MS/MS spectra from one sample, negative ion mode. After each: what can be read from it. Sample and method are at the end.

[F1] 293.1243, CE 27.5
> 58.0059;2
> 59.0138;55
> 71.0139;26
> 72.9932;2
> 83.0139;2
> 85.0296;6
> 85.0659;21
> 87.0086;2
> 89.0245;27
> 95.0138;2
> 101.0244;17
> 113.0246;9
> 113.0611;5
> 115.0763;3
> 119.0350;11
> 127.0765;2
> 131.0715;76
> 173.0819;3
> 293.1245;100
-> Ion C12H21O8-, likely [M-H]- of C12H22O8; structure open.
Fragment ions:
  59.0138 C2H3O2-
  71.0139 C3H3O2-
  85.0296 C4H5O2-
  85.0659 C5H9O-
  89.0245 C3H5O3-
  101.0244 C4H5O3- (loss of C8H16O5)
  113.0246 C5H5O3- (loss of C7H16O5)
  113.0611 C6H9O2- (loss of C6H12O6)
  115.0763 C6H11O2- (loss of C6H10O6)
  119.0350 C4H7O4- (loss of C8H14O4)
  131.0715 C6H11O3- (loss of C6H10O5)
  293.1245 C12H21O8- precursor

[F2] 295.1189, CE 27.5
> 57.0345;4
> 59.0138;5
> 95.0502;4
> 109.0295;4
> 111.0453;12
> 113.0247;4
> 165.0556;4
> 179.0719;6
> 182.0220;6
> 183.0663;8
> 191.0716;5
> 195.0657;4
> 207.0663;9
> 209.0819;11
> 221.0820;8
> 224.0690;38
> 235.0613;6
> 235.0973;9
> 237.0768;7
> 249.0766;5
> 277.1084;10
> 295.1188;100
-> The ion is C15H19O6-.
Fragment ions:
  57.0345 C3H5O-
  59.0138 C2H3O2-
  95.0502 C6H7O-
  109.0295 C6H5O2- (loss of C9H14O4)
  111.0453 C6H7O2- (loss of C9H12O4)
  113.0247 C5H5O3- (loss of C10H14O3)
  165.0556 C9H9O3- (loss of C6H10O3)
  179.0719 C10H11O3- (loss of C5H8O3)
  182.0220 C8H6O5-•
  183.0663 C9H11O4- (loss of C6H8O2)
  191.0716 C11H11O3- (loss of C4H8O3)
  195.0657 C10H11O4- (loss of C5H8O2)
  207.0663 C11H11O4- (loss of C4H8O2)
  209.0819 C11H13O4- (loss of C4H6O2)
  221.0820 C12H13O4- (loss of C3H6O2)
  224.0690 C11H12O5-•
  235.0613 C12H11O5- (loss of C3H8O)
  235.0973 C13H15O4- (loss of C2H4O2)
  237.0768 C12H13O5- (loss of C3H6O)
  249.0766 C13H13O5- (loss of C2H6O)
  277.1084 C15H17O5- (loss of H2O)
  295.1188 C15H19O6- precursor

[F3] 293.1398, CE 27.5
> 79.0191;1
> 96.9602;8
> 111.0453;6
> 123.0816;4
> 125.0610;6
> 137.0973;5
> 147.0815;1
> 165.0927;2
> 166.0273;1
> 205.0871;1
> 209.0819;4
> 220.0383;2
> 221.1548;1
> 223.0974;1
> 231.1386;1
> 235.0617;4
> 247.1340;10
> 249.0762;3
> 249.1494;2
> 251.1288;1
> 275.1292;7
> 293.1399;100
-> The ion is C16H21O5-.
Fragment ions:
  79.0191 C5H3O-
  111.0453 C6H7O2- (loss of C10H14O3)
  123.0816 C8H11O- (loss of C8H10O4)
  125.0610 C7H9O2- (loss of C9H12O3)
  137.0973 C9H13O- (loss of C7H8O4)
  147.0815 C10H11O- (loss of C6H10O4)
  165.0927 C10H13O2- (loss of C6H8O3)
  166.0273 C8H6O4-•
  205.0871 C12H13O3- (loss of C4H8O2)
  209.0819 C11H13O4- (loss of C5H8O)
  221.1548 C14H21O2- (loss of C2O3)
  223.0974 C12H15O4- (loss of C4H6O)
  231.1386 C15H19O2- (loss of CH2O3)
  235.0617 C12H11O5- (loss of C4H10)
  247.1340 C15H19O3- (loss of CH2O2)
  249.0762 C13H13O5- (loss of C3H8)
  249.1494 C15H21O3- (loss of CO2)
  251.1288 C14H19O4- (loss of C2H2O)
  275.1292 C16H19O4- (loss of H2O)
  293.1399 C16H21O5- precursor

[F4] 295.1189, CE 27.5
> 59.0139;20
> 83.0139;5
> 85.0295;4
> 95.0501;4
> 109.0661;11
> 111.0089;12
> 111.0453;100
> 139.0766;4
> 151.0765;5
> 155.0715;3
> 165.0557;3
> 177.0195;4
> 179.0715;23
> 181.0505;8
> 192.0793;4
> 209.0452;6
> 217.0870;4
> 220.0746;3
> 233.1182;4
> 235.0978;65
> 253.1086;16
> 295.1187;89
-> The ion is C15H19O6-.
Fragment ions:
  59.0139 C2H3O2-
  83.0139 C4H3O2-
  85.0295 C4H5O2-
  109.0661 C7H9O- (loss of C8H10O5)
  111.0089 C5H3O3- (loss of C10H16O3)
  111.0453 C6H7O2- (loss of C9H12O4)
  151.0765 C9H11O2- (loss of C6H8O4)
  177.0195 C9H5O4- (loss of C6H14O2)
  179.0715 C10H11O3- (loss of C5H8O3)
  181.0505 C9H9O4- (loss of C6H10O2)
  209.0452 C10H9O5- (loss of C5H10O)
  217.0870 C13H13O3- (loss of C2H6O3)
  235.0978 C13H15O4- (loss of C2H4O2)
  253.1086 C13H17O5- (loss of C2H2O)
  295.1187 C15H19O6- precursor

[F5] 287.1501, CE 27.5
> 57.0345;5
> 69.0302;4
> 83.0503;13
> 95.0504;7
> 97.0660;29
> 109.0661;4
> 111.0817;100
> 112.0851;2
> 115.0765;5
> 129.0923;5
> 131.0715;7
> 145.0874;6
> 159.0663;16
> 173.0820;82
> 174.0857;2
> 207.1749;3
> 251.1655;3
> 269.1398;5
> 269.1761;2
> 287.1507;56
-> Ion C14H23O6-, likely [M-H]- of C14H24O6; structure open.
Fragment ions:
  57.0345 C3H5O-
  83.0503 C5H7O-
  95.0504 C6H7O- (loss of C8H16O5)
  97.0660 C6H9O- (loss of C8H14O5)
  111.0817 C7H11O- (loss of C7H12O5)
  115.0765 C6H11O2- (loss of C8H12O4)
  129.0923 C7H13O2- (loss of C7H10O4)
  131.0715 C6H11O3- (loss of C8H12O3)
  145.0874 C7H13O3- (loss of C7H10O3)
  159.0663 C7H11O4- (loss of C7H12O2)
  173.0820 C8H13O4- (loss of C6H10O2)
  269.1398 C14H21O5- (loss of H2O)
  287.1507 C14H23O6- precursor
Chance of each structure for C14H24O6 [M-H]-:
  O=C(O)CCCCCCC(=O)OCCCCCC(=O)O (in silico) 13%
  6-(7,8,11,12-tetraoxaspiro[5.6]dodecan-10-yl)hexanoic acid, O=C(O)CCCCCC1COOC2(CCCCC2)OO1 3%
  other 84%

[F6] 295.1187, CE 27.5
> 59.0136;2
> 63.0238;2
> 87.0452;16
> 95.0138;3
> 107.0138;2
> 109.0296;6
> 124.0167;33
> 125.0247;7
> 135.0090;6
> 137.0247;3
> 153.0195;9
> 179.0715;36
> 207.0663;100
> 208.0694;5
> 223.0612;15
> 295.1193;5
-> The ion is C15H19O6-.
Fragment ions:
  87.0452 C4H7O2-
  109.0296 C6H5O2- (loss of C9H14O4)
  124.0167 C6H4O3-•
  125.0247 C6H5O3- (loss of C9H14O3)
  153.0195 C7H5O4- (loss of C8H14O2)
  179.0715 C10H11O3- (loss of C5H8O3)
  207.0663 C11H11O4- (loss of C4H8O2)
  223.0612 C11H11O5- (loss of C4H8O)
  295.1193 C15H19O6- precursor

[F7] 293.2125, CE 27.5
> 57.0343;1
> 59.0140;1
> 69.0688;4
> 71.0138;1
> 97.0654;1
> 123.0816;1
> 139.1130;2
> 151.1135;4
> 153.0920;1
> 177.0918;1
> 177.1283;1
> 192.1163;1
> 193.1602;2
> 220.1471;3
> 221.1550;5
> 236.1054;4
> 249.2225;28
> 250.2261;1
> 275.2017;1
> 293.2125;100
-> The ion is C18H29O3-.
Fragment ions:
  57.0343 C3H5O-
  123.0816 C8H11O- (loss of C10H18O2)
  139.1130 C9H15O- (loss of C9H14O2)
  151.1135 C10H15O- (loss of C8H14O2)
  193.1602 C13H21O- (loss of C5H8O2)
  221.1550 C14H21O2- (loss of C4H8O)
  249.2225 C17H29O- (loss of CO2)
  293.2125 C18H29O3- precursor

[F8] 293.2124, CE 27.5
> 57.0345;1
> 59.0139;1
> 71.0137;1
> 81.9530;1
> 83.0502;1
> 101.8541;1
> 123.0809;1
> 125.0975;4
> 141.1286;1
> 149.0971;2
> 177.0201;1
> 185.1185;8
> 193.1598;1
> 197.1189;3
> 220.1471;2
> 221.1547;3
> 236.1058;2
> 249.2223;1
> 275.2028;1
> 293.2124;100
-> The ion is C18H29O3-. Class: Fatty Acyls.
Fragment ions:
  57.0345 C3H5O-
  59.0139 C2H3O2-
  71.0137 C3H3O2-
  83.0502 C5H7O-
  123.0809 C8H11O- (loss of C10H18O2)
  125.0975 C8H13O- (loss of C10H16O2)
  141.1286 C9H17O- (loss of C9H12O2)
  149.0971 C10H13O- (loss of C8H16O2)
  185.1185 C10H17O3- (loss of C8H12)
  193.1598 C13H21O- (loss of C5H8O2)
  197.1189 C11H17O3- (loss of C7H12)
  220.1471 C14H20O2-•
  221.1547 C14H21O2- (loss of C4H8O)
  249.2223 C17H29O- (loss of CO2)
  275.2028 C18H27O2- (loss of H2O)
  293.2124 C18H29O3- precursor

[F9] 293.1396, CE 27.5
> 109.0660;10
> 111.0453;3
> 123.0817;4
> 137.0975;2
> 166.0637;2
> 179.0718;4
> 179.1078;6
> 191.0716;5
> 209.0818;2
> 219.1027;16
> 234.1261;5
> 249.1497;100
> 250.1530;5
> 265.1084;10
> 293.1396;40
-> The ion is C16H21O5-.
Fragment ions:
  109.0660 C7H9O- (loss of C9H12O4)
  179.1078 C11H15O2- (loss of C5H6O3)
  191.0716 C11H11O3- (loss of C5H10O2)
  219.1027 C13H15O3- (loss of C3H6O2)
  249.1497 C15H21O3- (loss of CO2)
  265.1084 C14H17O5- (loss of C2H4)
  293.1396 C16H21O5- precursor

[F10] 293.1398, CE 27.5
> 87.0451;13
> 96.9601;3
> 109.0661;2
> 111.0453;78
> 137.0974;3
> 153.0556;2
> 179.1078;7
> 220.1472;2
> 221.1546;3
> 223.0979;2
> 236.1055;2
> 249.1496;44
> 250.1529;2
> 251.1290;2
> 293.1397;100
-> The ion is C16H21O5-.
Fragment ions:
  87.0451 C4H7O2-
  111.0453 C6H7O2- (loss of C10H14O3)
  137.0974 C9H13O- (loss of C7H8O4)
  179.1078 C11H15O2- (loss of C5H6O3)
  249.1496 C15H21O3- (loss of CO2)
  293.1397 C16H21O5- precursor

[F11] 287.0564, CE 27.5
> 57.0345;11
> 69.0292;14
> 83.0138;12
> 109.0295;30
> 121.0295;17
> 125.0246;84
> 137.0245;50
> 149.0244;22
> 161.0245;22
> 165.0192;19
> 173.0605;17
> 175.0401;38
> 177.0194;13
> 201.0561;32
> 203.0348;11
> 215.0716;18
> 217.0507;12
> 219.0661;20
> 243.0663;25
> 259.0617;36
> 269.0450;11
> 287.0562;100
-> The ion is C15H11O6-.
Fragment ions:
  57.0345 C3H5O-
  83.0138 C4H3O2-
  109.0295 C6H5O2- (loss of C9H6O4)
  121.0295 C7H5O2- (loss of C8H6O4)
  125.0246 C6H5O3- (loss of C9H6O3)
  137.0245 C7H5O3- (loss of C8H6O3)
  149.0244 C8H5O3- (loss of C7H6O3)
  161.0245 C9H5O3- (loss of C6H6O3)
  165.0192 C8H5O4- (loss of C7H6O2)
  173.0605 C11H9O2- (loss of C4H2O4)
  175.0401 C10H7O3- (loss of C5H4O3)
  177.0194 C9H5O4- (loss of C6H6O2)
  201.0561 C12H9O3- (loss of C3H2O3)
  203.0348 C11H7O4- (loss of C4H4O2)
  215.0716 C13H11O3- (loss of C2O3)
  217.0507 C12H9O4- (loss of C3H2O2)
  243.0663 C14H11O4- (loss of CO2)
  259.0617 C14H11O5- (loss of CO)
  269.0450 C15H9O5- (loss of H2O)
  287.0562 C15H11O6- precursor

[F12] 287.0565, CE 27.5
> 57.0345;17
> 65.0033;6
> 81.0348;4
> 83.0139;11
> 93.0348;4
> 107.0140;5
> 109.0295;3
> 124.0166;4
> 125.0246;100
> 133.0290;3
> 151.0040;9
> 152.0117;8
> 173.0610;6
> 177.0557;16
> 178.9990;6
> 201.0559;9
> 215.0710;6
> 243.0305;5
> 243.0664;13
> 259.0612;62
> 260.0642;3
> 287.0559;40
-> The ion is C15H11O6-.
Fragment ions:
  57.0345 C3H5O-
  65.0033 C4HO-
  83.0139 C4H3O2-
  125.0246 C6H5O3- (loss of C9H6O3)
  173.0610 C11H9O2- (loss of C4H2O4)
  201.0559 C12H9O3- (loss of C3H2O3)
  215.0710 C13H11O3- (loss of C2O3)
  243.0305 C13H7O5- (loss of C2H4O)
  243.0664 C14H11O4- (loss of CO2)
  259.0612 C14H11O5- (loss of CO)
  287.0559 C15H11O6- precursor

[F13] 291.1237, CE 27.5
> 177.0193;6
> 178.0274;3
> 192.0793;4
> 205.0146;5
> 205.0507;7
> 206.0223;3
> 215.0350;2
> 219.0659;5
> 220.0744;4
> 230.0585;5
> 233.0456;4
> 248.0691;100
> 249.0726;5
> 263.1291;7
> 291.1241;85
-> Ion C16H19O5-, likely [M-H]- of C16H20O5; structure open.
Fragment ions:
  177.0193 C9H5O4- (loss of C7H14O)
  205.0507 C11H9O4- (loss of C5H10O)
  219.0659 C12H11O4- (loss of C4H8O)
  248.0691 C13H12O5-•
  263.1291 C15H19O4- (loss of CO)
  291.1241 C16H19O5- precursor

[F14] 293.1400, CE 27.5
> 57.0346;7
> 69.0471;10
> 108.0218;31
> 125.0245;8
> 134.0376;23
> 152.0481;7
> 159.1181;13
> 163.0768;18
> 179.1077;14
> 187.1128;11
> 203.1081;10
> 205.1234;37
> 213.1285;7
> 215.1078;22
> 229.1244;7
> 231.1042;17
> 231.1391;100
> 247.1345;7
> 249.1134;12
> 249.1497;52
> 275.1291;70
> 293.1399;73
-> The ion is C16H21O5-.
Fragment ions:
  57.0346 C3H5O-
  108.0218 C6H4O2-•
  125.0245 C6H5O3- (loss of C10H16O2)
  134.0376 C8H6O2-•
  159.1181 C12H15- (loss of C4H6O5)
  163.0768 C10H11O2- (loss of C6H10O3)
  179.1077 C11H15O2- (loss of C5H6O3)
  187.1128 C13H15O- (loss of C3H6O4)
  203.1081 C13H15O2- (loss of C3H6O3)
  205.1234 C13H17O2- (loss of C3H4O3)
  213.1285 C15H17O- (loss of CH4O4)
  215.1078 C14H15O2- (loss of C2H6O3)
  229.1244 C15H17O2- (loss of CH2O2 + H2O)
  231.1391 C15H19O2- (loss of CH2O3)
  247.1345 C15H19O3- (loss of CH2O2)
  249.1134 C14H17O4- (loss of C2H4O)
  249.1497 C15H21O3- (loss of CO2)
  275.1291 C16H19O4- (loss of H2O)
  293.1399 C16H21O5- precursor

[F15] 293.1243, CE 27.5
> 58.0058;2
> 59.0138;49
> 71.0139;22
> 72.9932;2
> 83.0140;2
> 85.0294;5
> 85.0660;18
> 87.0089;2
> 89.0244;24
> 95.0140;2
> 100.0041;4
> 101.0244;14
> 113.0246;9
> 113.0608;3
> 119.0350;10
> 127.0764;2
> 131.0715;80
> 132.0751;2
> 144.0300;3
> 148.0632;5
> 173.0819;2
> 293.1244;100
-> The ion is C12H21O8-.
Fragment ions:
  59.0138 C2H3O2-
  71.0139 C3H3O2-
  85.0294 C4H5O2-
  85.0660 C5H9O-
  89.0244 C3H5O3-
  101.0244 C4H5O3- (loss of C8H16O5)
  113.0246 C5H5O3- (loss of C7H16O5)
  119.0350 C4H7O4- (loss of C8H14O4)
  131.0715 C6H11O3- (loss of C6H10O5)
  293.1244 C12H21O8- precursor

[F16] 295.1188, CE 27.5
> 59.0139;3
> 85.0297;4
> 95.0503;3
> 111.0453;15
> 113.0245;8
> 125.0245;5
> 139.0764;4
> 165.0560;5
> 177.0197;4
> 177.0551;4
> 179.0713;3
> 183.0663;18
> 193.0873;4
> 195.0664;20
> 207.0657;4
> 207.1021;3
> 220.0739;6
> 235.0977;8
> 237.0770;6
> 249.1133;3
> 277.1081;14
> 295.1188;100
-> The ion is C15H19O6-.
Fragment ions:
  59.0139 C2H3O2-
  85.0297 C4H5O2-
  95.0503 C6H7O-
  111.0453 C6H7O2- (loss of C9H12O4)
  113.0245 C5H5O3- (loss of C10H14O3)
  125.0245 C6H5O3- (loss of C9H14O3)
  139.0764 C8H11O2- (loss of C7H8O4)
  165.0560 C9H9O3- (loss of C6H10O3)
  177.0197 C9H5O4- (loss of C6H14O2)
  177.0551 C10H9O3- (loss of C5H10O3)
  179.0713 C10H11O3- (loss of C5H8O3)
  183.0663 C9H11O4- (loss of C6H8O2)
  193.0873 C11H13O3- (loss of C4H6O3)
  195.0664 C10H11O4- (loss of C5H8O2)
  207.0657 C11H11O4- (loss of C4H8O2)
  207.1021 C12H15O3- (loss of C3H4O3)
  220.0739 C12H12O4-•
  235.0977 C13H15O4- (loss of C2H4O2)
  237.0770 C12H13O5- (loss of C3H6O)
  249.1133 C14H17O4- (loss of CH2O2)
  277.1081 C15H17O5- (loss of H2O)
  295.1188 C15H19O6- precursor

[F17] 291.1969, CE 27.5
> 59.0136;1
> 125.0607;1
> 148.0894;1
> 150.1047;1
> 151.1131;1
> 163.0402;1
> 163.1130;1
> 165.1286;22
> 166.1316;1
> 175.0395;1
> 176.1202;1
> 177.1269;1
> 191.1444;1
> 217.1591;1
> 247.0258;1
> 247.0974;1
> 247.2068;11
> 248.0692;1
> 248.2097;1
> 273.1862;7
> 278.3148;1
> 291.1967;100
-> Ion C18H27O3-, likely [M-H]- of C18H28O3; structure open. Class: Fatty Acyls.
Fragment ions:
  125.0607 C7H9O2- (loss of C11H18O)
  163.1130 C11H15O- (loss of C7H12O2)
  165.1286 C11H17O- (loss of C7H10O2)
  247.2068 C17H27O- (loss of CO2)
  273.1862 C18H25O2- (loss of H2O)
  291.1967 C18H27O3- precursor
Chance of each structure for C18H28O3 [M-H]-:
  8-[3-oxo-2-[(E)-pent-2-enyl]cyclopenten-1-yl]octanoic acid, CCC=CCC1=C(CCCCCCCC(=O)O)CCC1=O 28%
  10-OPDA, CCC=CCC1C=CC(=O)C1CCCCCCCC(=O)O 12%
  CCCCC=CC1CCC(=O)C1CC=CCCCC(=O)O 4%
  other 56%

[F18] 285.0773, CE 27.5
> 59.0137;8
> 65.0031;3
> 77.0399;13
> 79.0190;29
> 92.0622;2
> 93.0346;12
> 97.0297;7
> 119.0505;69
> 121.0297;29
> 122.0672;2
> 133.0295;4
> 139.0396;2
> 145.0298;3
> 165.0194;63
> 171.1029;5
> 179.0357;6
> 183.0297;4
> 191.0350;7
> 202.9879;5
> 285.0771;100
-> The ion is C16H13O5-. Class: Flavonoids.
Fragment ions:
  59.0137 C2H3O2-
  77.0399 C6H5-
  79.0190 C5H3O-
  93.0346 C6H5O- (loss of C10H8O4)
  97.0297 C5H5O2- (loss of C11H8O3)
  119.0505 C8H7O- (loss of C8H6O4)
  121.0297 C7H5O2- (loss of C9H8O3)
  133.0295 C8H5O2- (loss of C8H8O3)
  165.0194 C8H5O4- (loss of C8H8O)
  179.0357 C9H7O4- (loss of C7H6O)
  183.0297 C8H7O5- (loss of C8H6)
  191.0350 C10H7O4- (loss of C6H6O)
  285.0771 C16H13O5- precursor

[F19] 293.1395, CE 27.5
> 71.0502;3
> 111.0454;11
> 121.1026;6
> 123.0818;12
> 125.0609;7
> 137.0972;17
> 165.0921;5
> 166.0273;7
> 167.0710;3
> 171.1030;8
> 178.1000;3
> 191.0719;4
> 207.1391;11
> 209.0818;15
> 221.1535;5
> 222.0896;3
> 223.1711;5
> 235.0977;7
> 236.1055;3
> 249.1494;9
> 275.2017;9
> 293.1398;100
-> The ion is C16H21O5-.
Fragment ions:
  71.0502 C4H7O-
  111.0454 C6H7O2- (loss of C10H14O3)
  121.1026 C9H13- (loss of C7H8O5)
  123.0818 C8H11O- (loss of C8H10O4)
  125.0609 C7H9O2- (loss of C9H12O3)
  137.0972 C9H13O- (loss of C7H8O4)
  165.0921 C10H13O2- (loss of C6H8O3)
  166.0273 C8H6O4-•
  167.0710 C9H11O3- (loss of C7H10O2)
  171.1030 C9H15O3- (loss of C7H6O2)
  178.1000 C11H14O2-•
  191.0719 C11H11O3- (loss of C5H10O2)
  207.1391 C13H19O2- (loss of C3H2O3)
  209.0818 C11H13O4- (loss of C5H8O)
  222.0896 C12H14O4-•
  235.0977 C13H15O4- (loss of C3H6O)
  236.1055 C13H16O4-•
  249.1494 C15H21O3- (loss of CO2)
  293.1398 C16H21O5- precursor

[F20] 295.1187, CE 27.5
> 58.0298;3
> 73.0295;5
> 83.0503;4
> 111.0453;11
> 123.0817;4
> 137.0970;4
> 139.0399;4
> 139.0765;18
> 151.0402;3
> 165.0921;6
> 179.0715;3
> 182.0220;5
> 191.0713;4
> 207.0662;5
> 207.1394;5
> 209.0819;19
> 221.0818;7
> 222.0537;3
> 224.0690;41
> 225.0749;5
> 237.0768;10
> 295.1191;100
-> The ion is C15H19O6-.
Fragment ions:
  73.0295 C3H5O2-
  83.0503 C5H7O-
  111.0453 C6H7O2- (loss of C9H12O4)
  123.0817 C8H11O- (loss of C7H8O5)
  137.0970 C9H13O- (loss of C6H6O5)
  139.0399 C7H7O3- (loss of C8H12O3)
  139.0765 C8H11O2- (loss of C7H8O4)
  151.0402 C8H7O3- (loss of C7H12O3)
  165.0921 C10H13O2- (loss of C5H6O4)
  179.0715 C10H11O3- (loss of C5H8O3)
  182.0220 C8H6O5-•
  191.0713 C11H11O3- (loss of C4H8O3)
  207.0662 C11H11O4- (loss of C4H8O2)
  207.1394 C13H19O2- (loss of C2O4)
  209.0819 C11H13O4- (loss of C4H6O2)
  221.0818 C12H13O4- (loss of C3H6O2)
  224.0690 C11H12O5-•
  237.0768 C12H13O5- (loss of C3H6O)
  295.1191 C15H19O6- precursor

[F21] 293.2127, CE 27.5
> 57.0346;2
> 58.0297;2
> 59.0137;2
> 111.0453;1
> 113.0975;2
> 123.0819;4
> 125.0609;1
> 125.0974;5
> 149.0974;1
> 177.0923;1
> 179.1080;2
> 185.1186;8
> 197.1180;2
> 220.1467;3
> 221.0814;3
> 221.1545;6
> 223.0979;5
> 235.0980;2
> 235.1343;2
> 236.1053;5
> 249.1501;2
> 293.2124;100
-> The ion is C18H29O3-.
Fragment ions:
  57.0346 C3H5O-
  59.0137 C2H3O2-
  111.0453 C6H7O2- (loss of C12H22O)
  113.0975 C7H13O- (loss of C11H16O2)
  123.0819 C8H11O- (loss of C10H18O2)
  125.0609 C7H9O2- (loss of C11H20O)
  125.0974 C8H13O- (loss of C10H16O2)
  149.0974 C10H13O- (loss of C8H16O2)
  177.0923 C11H13O2- (loss of C7H16O)
  179.1080 C11H15O2- (loss of C7H14O)
  185.1186 C10H17O3- (loss of C8H12)
  197.1180 C11H17O3- (loss of C7H12)
  220.1467 C14H20O2-•
  221.1545 C14H21O2- (loss of C4H8O)
  235.1343 C14H19O3- (loss of C4H10)
  249.1501 C15H21O3- (loss of C3H8)
  293.2124 C18H29O3- precursor

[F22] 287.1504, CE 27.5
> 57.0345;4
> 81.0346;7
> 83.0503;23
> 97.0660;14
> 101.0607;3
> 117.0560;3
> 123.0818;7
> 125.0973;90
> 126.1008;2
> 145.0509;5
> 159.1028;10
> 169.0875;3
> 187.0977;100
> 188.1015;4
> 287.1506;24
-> Ion C14H23O6-, likely [M-H]- of C14H24O6; structure open.
Fragment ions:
  81.0346 C5H5O-
  83.0503 C5H7O-
  97.0660 C6H9O- (loss of C8H14O5)
  123.0818 C8H11O- (loss of C6H12O5)
  125.0973 C8H13O- (loss of C6H10O5)
  145.0509 C6H9O4- (loss of C8H14O2)
  159.1028 C8H15O3- (loss of C6H8O3)
  187.0977 C9H15O4- (loss of C5H8O2)
  287.1506 C14H23O6- precursor

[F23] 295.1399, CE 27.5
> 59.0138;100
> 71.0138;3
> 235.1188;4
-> The ion is C12H23O8-.
Fragment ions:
  59.0138 C2H3O2-

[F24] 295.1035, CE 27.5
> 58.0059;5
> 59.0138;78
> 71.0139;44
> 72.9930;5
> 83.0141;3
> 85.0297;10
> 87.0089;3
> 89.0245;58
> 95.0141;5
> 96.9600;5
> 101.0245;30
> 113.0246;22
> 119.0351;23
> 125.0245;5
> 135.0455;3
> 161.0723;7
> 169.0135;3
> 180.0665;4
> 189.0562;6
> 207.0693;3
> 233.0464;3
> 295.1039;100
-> Ion C11H19O9-, likely [M-H]- of C11H20O9; structure open.
Fragment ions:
  59.0138 C2H3O2-
  71.0139 C3H3O2-
  72.9930 C2HO3-
  85.0297 C4H5O2-
  89.0245 C3H5O3-
  95.0141 C5H3O2-
  101.0245 C4H5O3- (loss of C7H14O6)
  113.0246 C5H5O3- (loss of C6H14O6)
  119.0351 C4H7O4- (loss of C7H12O5)
  125.0245 C6H5O3- (loss of C5H14O6)
  295.1039 C11H19O9- precursor

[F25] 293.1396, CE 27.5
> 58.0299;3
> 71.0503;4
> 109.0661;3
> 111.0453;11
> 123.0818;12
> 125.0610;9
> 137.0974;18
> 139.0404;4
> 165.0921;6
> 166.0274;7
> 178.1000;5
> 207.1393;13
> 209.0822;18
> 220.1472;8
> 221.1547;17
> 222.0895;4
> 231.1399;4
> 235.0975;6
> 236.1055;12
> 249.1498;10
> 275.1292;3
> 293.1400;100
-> The ion is C16H21O5-.
Fragment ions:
  71.0503 C4H7O-
  109.0661 C7H9O- (loss of C9H12O4)
  111.0453 C6H7O2- (loss of C10H14O3)
  123.0818 C8H11O- (loss of C8H10O4)
  125.0610 C7H9O2- (loss of C9H12O3)
  137.0974 C9H13O- (loss of C7H8O4)
  139.0404 C7H7O3- (loss of C9H14O2)
  165.0921 C10H13O2- (loss of C6H8O3)
  166.0274 C8H6O4-•
  178.1000 C11H14O2-•
  207.1393 C13H19O2- (loss of C3H2O3)
  209.0822 C11H13O4- (loss of C5H8O)
  220.1472 C14H20O2-•
  221.1547 C14H21O2- (loss of C2O3)
  222.0895 C12H14O4-•
  231.1399 C15H19O2- (loss of CH2O3)
  235.0975 C13H15O4- (loss of C3H6O)
  236.1055 C13H16O4-•
  249.1498 C15H21O3- (loss of CO2)
  275.1292 C16H19O4- (loss of H2O)
  293.1400 C16H21O5- precursor

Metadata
Source given for the study: Callistemon rigidus
MS platform: Q Exactive
Study: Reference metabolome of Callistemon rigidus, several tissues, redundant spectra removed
